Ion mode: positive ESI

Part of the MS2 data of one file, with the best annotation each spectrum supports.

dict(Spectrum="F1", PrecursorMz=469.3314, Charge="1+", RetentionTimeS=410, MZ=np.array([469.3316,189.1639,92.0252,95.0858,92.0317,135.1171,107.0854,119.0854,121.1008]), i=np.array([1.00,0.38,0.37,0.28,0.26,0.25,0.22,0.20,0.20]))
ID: Composition C30H45O4+; not identified further. May be an in-source fragment.
Assigned peaks: 469.3316 C30H45O4+ (precursor) | 189.1639 C14H21+ | 135.1171 C10H15+ | 121.1008 C9H13+ | 119.0854 C9H11+ | 107.0854 C8H11+ | 95.0858 C7H11+ | 92.0252 C6H4O+•

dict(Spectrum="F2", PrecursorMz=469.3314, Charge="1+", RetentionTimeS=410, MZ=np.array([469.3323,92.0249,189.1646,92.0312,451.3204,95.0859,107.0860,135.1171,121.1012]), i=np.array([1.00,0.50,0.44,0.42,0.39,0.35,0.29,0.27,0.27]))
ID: Composition C30H45O4+; not identified further. Class: Prenol lipids. May be an in-source fragment.
Assigned peaks: 469.3323 C30H45O4+ (precursor) | 451.3204 C30H43O3+ loss of H2O | 189.1646 C14H21+ | 135.1171 C10H15+ | 121.1012 C9H13+ | 107.0860 C8H11+ | 95.0859 C7H11+ | 92.0249 C6H4O+•

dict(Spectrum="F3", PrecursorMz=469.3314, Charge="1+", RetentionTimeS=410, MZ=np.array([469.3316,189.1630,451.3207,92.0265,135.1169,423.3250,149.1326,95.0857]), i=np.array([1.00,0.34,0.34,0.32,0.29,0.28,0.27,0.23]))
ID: Composition C30H45O4+; not identified further. Class: Prenol lipids. May be an in-source fragment.
Assigned peaks: 469.3316 C30H45O4+ (precursor) | 451.3207 C30H43O3+ loss of H2O | 423.3250 C29H43O2+ loss of CH2O2 | 189.1630 C14H21+ | 149.1326 C11H17+ | 135.1169 C10H15+ | 95.0857 C7H11+ | 92.0265 C6H4O+•
